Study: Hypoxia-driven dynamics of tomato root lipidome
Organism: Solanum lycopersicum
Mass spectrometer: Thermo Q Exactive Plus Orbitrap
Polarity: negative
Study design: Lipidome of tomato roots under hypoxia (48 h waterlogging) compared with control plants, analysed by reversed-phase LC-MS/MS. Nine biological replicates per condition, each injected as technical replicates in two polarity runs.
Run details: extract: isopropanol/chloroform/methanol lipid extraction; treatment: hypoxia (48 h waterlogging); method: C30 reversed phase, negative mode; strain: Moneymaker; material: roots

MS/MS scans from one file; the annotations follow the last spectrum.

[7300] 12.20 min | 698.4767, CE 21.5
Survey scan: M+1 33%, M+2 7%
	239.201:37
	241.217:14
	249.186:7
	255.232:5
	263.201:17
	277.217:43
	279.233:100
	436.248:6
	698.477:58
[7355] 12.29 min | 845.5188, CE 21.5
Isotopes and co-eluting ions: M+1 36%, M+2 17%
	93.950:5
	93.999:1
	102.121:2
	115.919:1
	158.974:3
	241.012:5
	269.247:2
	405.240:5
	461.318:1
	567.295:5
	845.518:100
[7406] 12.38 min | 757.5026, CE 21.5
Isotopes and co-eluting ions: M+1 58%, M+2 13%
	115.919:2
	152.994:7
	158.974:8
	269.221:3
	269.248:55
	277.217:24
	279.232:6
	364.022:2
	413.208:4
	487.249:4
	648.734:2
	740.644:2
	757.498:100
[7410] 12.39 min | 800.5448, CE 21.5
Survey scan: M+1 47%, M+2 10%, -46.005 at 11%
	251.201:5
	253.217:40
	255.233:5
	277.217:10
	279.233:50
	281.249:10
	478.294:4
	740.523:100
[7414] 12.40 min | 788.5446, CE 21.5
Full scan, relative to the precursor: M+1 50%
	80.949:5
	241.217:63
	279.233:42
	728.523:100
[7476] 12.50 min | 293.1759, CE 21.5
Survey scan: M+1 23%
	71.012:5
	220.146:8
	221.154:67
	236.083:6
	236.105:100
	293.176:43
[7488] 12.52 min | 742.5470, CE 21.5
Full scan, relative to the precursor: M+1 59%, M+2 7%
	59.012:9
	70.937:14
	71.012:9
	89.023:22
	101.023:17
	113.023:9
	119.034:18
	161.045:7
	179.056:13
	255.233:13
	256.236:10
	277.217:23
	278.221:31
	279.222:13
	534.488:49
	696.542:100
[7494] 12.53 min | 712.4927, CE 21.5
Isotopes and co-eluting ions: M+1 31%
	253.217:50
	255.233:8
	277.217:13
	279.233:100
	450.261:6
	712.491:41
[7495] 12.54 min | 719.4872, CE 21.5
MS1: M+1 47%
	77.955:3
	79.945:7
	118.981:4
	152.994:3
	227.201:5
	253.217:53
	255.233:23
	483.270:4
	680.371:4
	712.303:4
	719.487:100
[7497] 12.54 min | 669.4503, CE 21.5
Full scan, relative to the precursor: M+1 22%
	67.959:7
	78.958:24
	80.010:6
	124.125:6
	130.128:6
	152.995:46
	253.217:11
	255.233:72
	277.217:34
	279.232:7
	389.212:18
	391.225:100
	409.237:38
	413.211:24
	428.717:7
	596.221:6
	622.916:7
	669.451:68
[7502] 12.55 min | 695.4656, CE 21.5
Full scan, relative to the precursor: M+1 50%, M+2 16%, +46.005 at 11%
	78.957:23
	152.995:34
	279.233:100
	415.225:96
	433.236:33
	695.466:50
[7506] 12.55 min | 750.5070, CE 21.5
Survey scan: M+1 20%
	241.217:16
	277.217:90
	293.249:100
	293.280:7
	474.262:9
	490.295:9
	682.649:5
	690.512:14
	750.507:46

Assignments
7300 (698.4767): Level 3: PE 33:3 | C38H70NO8P | [M-H]-.
Fragment ions: 698.477 precursor; 279.233 C18H31O2-; 277.217 C18H29O2-; 263.201 C17H27O2-; 255.232 C16H31O2-; 249.186 C16H25O2-; 241.217 C15H29O2-; 239.201 C15H27O2-
7355 (845.5188): [M-H]- of PI 35:3, C44H79O13P.
Fragment ions: 845.518 precursor; 567.295 C26H48O11P-; 461.318 C28H46O3P-; 405.240 C20H38O6P-; 241.012 C6H10O8P-
7406 (757.5026): Ion C41H74O10P-, likely [M-H]- of C41H75O10P; structure open. Likely class: Glycerophospholipids.
Fragment ions: 757.498 precursor; 279.232 C18H31O2-; 277.217 C18H29O2-; 269.248 C17H33O2-
7410 (800.5448): phosphatidylcholine; PC 16:1_18:2; C42H78NO8P; [M+HCOO]-.
Fragment ions: 740.523 C41H75NO8P-; 478.294 C23H45NO7P-; 281.249 C18H33O2-; 279.233 C18H31O2-; 277.217 C18H29O2-; 255.233 C16H31O2-; 253.217 C16H29O2-; 251.201 C16H27O2-
7414 (788.5446): PC 15:0_18:2, C41H78NO8P, [M+HCOO]-; phosphatidylcholine by its class-specific fragments. Chain lengths come from the fragments; sn-positions and double-bond positions are open.
Fragment ions: 728.523 C40H75NO8P-; 279.233 C18H31O2-; 241.217 C15H29O2-
7476 (293.1759): The ion is C17H25O4-.
Fragment ions: 293.176 precursor; 236.105 C13H16O4-•; 221.154 C14H21O2-
7488 (742.5470): The ion is C41H76NO10-. Likely class: Sphingolipids.
Fragment ions: 696.542 C40H74NO8-; 534.488 C34H64NO3-; 277.217 C18H29O2-; 255.233 C16H31O2-; 179.056 C6H11O6-; 161.045 C6H9O5-
7494 (712.4927): Ion C39H71NO8P-, likely [M-H]- of C39H72NO8P; structure open. Likely class: Glycerophospholipids.
Fragment ions: 712.491 precursor; 279.233 C18H31O2-; 277.217 C18H29O2-; 255.233 C16H31O2-; 253.217 C16H29O2-
7495 (719.4872): Head-group and chain ions give phosphatidylglycerol (or its isomer BMP): PG 16:0_16:1, C38H73O10P, [M-H]-. Chain lengths come from the fragments; sn-positions and double-bond positions are open.
Fragment ions: 719.487 precursor; 255.233 C16H31O2-; 253.217 C16H29O2-; 227.201 C14H27O2-
7497 (669.4503): phosphatidic acid; PA 16:0_18:3; C37H67O8P; [M-H]-.
Fragment ions: 669.451 precursor; 391.225 C19H36O6P-; 277.217 C18H29O2-; 255.233 C16H31O2-; 253.217 C16H29O2-; 152.995 C3H6O5P-
7502 (695.4656): phosphatidic acid; PA 18:2_18:2; C39H69O8P; [M-H]-. Chain lengths come from the fragments; sn-positions and double-bond positions are open.
Fragment ions: 695.466 precursor; 433.236 C21H38O7P-; 415.225 C21H36O6P-; 279.233 C18H31O2-
7506 (750.5070): Ion C42H73NO8P-, likely [M-H]- of C42H74NO8P; structure open. Likely class: Glycerophospholipids.
Fragment ions: 750.507 precursor; 474.262 C23H41NO7P-; 293.249 C19H33O2-; 277.217 C18H29O2-; 241.217 C15H29O2-
